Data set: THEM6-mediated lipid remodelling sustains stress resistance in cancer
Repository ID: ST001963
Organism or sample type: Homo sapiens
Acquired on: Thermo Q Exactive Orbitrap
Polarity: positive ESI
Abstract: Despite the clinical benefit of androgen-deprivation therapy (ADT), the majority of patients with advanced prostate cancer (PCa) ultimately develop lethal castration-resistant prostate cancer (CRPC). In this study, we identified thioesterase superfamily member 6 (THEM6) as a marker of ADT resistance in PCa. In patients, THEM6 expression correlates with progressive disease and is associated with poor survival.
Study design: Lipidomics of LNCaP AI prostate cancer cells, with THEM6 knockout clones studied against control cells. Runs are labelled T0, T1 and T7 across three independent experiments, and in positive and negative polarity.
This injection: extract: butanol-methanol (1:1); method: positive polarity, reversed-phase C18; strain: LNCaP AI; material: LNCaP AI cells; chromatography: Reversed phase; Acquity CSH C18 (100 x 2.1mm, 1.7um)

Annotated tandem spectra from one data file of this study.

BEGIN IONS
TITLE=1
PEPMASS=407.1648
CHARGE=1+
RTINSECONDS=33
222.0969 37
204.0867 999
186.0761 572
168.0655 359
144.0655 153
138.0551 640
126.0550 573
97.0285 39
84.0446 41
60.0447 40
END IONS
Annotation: Composition C16H27N2O10+; not identified further. (p = 1.00).
Peak formulas, by exact mass: 204.0867 = C8H14NO5+; 186.0761 = C8H12NO4+; 168.0655 = C8H10NO3+; 144.0655 = C6H10NO3+; 138.0551 = C7H8NO2+; 126.0550 = C6H8NO2+; 84.0446 = C4H6NO+; 60.0447 = C2H6NO+

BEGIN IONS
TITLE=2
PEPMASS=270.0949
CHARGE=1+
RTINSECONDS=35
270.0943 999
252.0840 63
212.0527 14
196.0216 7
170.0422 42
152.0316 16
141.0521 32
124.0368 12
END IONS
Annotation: C10H17NNaO6+; most likely C10H17NO6 as [M+Na]+. No structure assigned. (p = 1.00).
Ranked candidates for C10H17NO6 [M+Na]+: 0.45 2-[(3-hydroxy-3-methylbutanoyl)amino]pentanedioic acid, CC(C)(O)CC(=O)NC(CCC(=O)O)C(=O)O; 0.05 3-hydroxypentanoyl glutamic acid, CCC(O)CC(=O)NC(CCC(=O)O)C(=O)O (in silico); 0.50 other
Peak formulas, by exact mass: 270.0943 = C10H17NNaO6+ (precursor); 252.0840 = C10H15NNaO5+ (H2O lost); 212.0527 = C7H11NNaO5+ (C3H6O lost); 196.0216 = C6H7NNaO5+ (C4H10O lost); 170.0422 = C5H9NNaO4+ (C5H8O2 lost); 152.0316 = C5H7NNaO3+ (C5H10O3 lost); 141.0521 = C5H10NaO3+ (C5H7NO3 lost); 124.0368 = C4H7NNaO2+ (C6H10O4 lost)

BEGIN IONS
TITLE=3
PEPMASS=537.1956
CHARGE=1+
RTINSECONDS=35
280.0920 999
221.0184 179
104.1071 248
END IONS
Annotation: Composition C16H40N2NaO12P2+; not identified further. Likely class: Glycerophospholipids. (p = 0.97).
Peak formulas, by exact mass: 280.0920 = C8H20NNaO6P+; 104.1071 = C5H14NO+

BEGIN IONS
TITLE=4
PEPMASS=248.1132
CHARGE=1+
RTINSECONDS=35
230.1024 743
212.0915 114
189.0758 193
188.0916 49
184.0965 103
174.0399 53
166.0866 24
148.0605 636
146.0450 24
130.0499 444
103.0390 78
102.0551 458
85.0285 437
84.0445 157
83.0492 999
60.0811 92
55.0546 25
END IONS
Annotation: [M+H]+ of CAR 3:1;O2, C10H17NO6 (rule-based lipid annotation). Only the carbons, unsaturation and extra oxygens of the chain are known.
Peak formulas, by exact mass: 230.1024 = C10H16NO5+ (H2O lost); 212.0915 = C10H14NO4+ (2 H2O lost); 189.0758 = C8H13O5+ (C2H5NO lost); 188.0916 = C8H14NO4+ (C2H4O2 lost); 184.0965 = C9H14NO3+ (CH2O2 + H2O lost); 174.0399 = C6H8NO5+ (C4H10O lost); 148.0605 = C5H10NO4+ (C5H8O2 lost); 130.0499 = C5H8NO3+ (C5H10O3 lost); 103.0390 = C4H7O3+ (C6H11NO3 lost); 102.0551 = C4H8NO2+ (C6H10O4 lost); 85.0285 = C4H5O2+ (C6H13NO4 lost); 84.0445 = C4H6NO+ (C6H12O5 lost); 83.0492 = C5H7O+ (C5H11NO5 lost); 60.0811 = C3H10N+ (C7H8O6 lost)

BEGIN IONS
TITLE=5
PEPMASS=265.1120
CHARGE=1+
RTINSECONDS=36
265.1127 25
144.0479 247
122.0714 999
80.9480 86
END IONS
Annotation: Composition C12H17N4OS+; not identified further. Likely class: Diazines. (p = 1.00).
Peak formulas, by exact mass: 265.1127 = C12H17N4OS+ (precursor); 144.0479 = C6H10NOS+ (C6H7N3 lost); 122.0714 = C6H8N3+ (C6H9NOS lost)

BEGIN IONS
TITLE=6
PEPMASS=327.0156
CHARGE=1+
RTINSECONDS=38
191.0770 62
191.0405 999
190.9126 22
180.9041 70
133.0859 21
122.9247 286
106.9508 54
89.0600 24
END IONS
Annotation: Unknown.

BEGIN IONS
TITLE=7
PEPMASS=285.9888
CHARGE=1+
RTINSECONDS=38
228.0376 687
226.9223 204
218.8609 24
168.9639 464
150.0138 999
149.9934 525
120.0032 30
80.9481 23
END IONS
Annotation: Not annotated.

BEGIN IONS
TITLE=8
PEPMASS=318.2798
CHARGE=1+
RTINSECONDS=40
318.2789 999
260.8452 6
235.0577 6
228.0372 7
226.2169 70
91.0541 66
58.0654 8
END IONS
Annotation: Composition C21H36NO+; not identified further. (p = 0.97).
Peak formulas, by exact mass: 318.2789 = C21H36NO+ (precursor); 226.2169 = C14H28NO+ (C7H8 lost); 91.0541 = C7H7+; 58.0654 = C3H8N+

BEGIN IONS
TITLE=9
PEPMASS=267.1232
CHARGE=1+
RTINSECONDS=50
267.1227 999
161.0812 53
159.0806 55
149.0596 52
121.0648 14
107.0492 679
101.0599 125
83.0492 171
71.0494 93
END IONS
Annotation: Level 3: related to the [M+H-H2O]+ ion of Phomopsolid B, CC=C(C)C(=O)OC1C=CC(=O)OC1C=CC(O)C(C)O, with -C (-12.0000 Da). That gives C14H19O5+. Treat the relationship as a lead only.
Peak formulas, by exact mass: 267.1227 = C14H19O5+ (precursor); 149.0596 = C9H9O2+ (C5H10O3 lost); 121.0648 = C8H9O+ (C6H10O4 lost); 107.0492 = C7H7O+ (C7H12O4 lost); 101.0599 = C5H9O2+ (C9H10O3 lost); 83.0492 = C5H7O+ (C9H12O4 lost); 71.0494 = C4H7O+ (C10H12O4 lost)

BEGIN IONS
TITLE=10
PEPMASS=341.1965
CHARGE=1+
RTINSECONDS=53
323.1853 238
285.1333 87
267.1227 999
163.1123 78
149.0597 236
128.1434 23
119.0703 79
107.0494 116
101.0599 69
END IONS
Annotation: Composition C18H29O6+; not identified further. (p = 1.00).
Peak formulas, by exact mass: 323.1853 = C18H27O5+ (H2O lost); 285.1333 = C14H21O6+ (C4H8 lost); 267.1227 = C14H19O5+ (C4H10O lost); 163.1123 = C11H15O+ (C7H14O5 lost); 149.0597 = C9H9O2+ (C9H20O4 lost); 119.0703 = C5H11O3+; 107.0494 = C7H7O+; 101.0599 = C5H9O2+

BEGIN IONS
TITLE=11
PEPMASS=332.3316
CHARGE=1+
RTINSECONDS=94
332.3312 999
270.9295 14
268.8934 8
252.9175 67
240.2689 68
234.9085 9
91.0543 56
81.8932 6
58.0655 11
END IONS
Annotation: Benzyl-dimethyl-tetradecylammonium, CCCCCCCCCCCCCC[N+](C)(C)Cc1ccccc1 or a close isomer (C23H42N, [M]+). (p = 0.97).
Ranked candidates for C23H42N [M]+: 0.97 Benzyl-dimethyl-tetradecylammonium, CCCCCCCCCCCCCC[N+](C)(C)Cc1ccccc1; 0.03 other
Peak formulas, by exact mass: 332.3312 = C23H42N+ (precursor); 240.2689 = C16H34N+ (C7H8 lost); 91.0543 = C7H7+; 58.0655 = C3H8N+

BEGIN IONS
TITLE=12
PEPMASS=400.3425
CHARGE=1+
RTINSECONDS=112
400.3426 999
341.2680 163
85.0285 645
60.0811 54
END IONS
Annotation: Composition C23H46NO4+; not identified further. (p = 1.00).
Peak formulas, by exact mass: 400.3426 = C23H46NO4+ (precursor); 341.2680 = C20H37O4+ (C3H9N lost); 85.0285 = C4H5O2+; 60.0811 = C3H10N+
